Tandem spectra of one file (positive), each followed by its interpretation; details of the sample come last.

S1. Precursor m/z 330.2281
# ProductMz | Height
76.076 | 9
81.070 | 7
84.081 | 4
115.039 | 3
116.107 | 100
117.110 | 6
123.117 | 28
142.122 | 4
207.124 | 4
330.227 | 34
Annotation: Likely formula C17H31NO5 ([M+H]+, ion C17H32NO5+). Class: Fatty Acyls. Confidence 0.96. Observed at 2.1 min.
Chance of each structure for C17H31NO5 [M+H]+: COCCN1C(C)(C)CC(OC(=O)CCCC(=O)O)CC1(C)C (in silico): 9% | COCCN1C(C)(C)CC(OC(=O)CCC(=O)OC)CC1(C)C (in silico): 6% | other: 85%
Assigned peaks: 76.076 = C3H10NO+ | 81.070 = C6H9+ | 116.107 = C6H14NO+ | 123.117 = C9H15+ | 207.124 = C9H19O5+ (loss of C8H13N) | 330.227 = precursor

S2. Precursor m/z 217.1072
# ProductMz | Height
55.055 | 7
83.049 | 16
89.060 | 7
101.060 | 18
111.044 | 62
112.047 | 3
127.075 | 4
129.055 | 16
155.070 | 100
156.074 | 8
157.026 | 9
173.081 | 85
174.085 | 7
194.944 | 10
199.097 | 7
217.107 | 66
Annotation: The ion is C10H17O5+. Confidence 0.99. Observed at 2.3 min.
Assigned peaks: 55.055 = C4H7+ (loss of C6H10O5) | 83.049 = C5H7O+ (loss of C5H10O4) | 89.060 = C4H9O2+ (loss of C6H8O3) | 101.060 = C5H9O2+ (loss of C5H8O3) | 111.044 = C6H7O2+ (loss of C4H10O3) | 129.055 = C6H9O3+ (loss of C4H8O2) | 155.070 = C8H11O3+ (loss of C2H6O2) | 173.081 = C8H13O4+ (loss of C2H4O) | 199.097 = C10H15O4+ (loss of H2O) | 217.107 = precursor

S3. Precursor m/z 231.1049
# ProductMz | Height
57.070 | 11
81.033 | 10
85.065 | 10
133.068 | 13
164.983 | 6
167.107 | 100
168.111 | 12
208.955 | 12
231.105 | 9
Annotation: Ion formula probably C11H19O3S+. Confidence 0.83. Observed at 2.6 min.
Assigned peaks: 57.070 = C4H9+ (loss of C7H10O3S) | 81.033 = C5H5O+ (loss of C6H14O2S) | 85.065 = C5H9O+ (loss of C6H10O2S) | 133.068 = C6H13OS+ (loss of C5H6O2) | 167.107 = C10H15O2+ (loss of CH4OS) | 231.105 = precursor

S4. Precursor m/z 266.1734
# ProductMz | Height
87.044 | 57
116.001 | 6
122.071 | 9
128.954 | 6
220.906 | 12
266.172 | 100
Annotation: Likely formula C13H25NO3 ([M+Na]+, ion C13H25NNaO3+). Class: Fatty Acyls. Another ion of the same compound would help confirm this. Confidence 0.92. Observed at 3.7 min.
Assigned peaks: 87.044 = C4H7O2+ (loss of C9H18NNaO) | 266.172 = precursor

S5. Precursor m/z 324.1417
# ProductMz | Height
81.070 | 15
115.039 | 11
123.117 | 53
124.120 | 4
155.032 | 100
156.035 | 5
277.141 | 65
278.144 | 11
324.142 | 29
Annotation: Likely formula C14H23NO6 ([M+Na]+, ion C14H23NNaO6+). Class: Fatty Acyls. Confidence 0.97. Observed at 4.9 min.
Assigned peaks: 81.070 = C6H9+ | 115.039 = C5H7O3+ | 123.117 = C9H15+ | 155.032 = C5H8NaO4+ (loss of C9H15NO2) | 324.142 = precursor

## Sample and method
Source: Mus musculus
Mass spectrometer: Q Exactive
Preparation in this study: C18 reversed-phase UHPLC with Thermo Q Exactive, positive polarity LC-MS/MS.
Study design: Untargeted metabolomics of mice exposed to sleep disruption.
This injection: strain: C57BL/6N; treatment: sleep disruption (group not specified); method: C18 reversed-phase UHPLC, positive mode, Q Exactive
Project: ONR MouseStudy
Tags: Sleep disruption
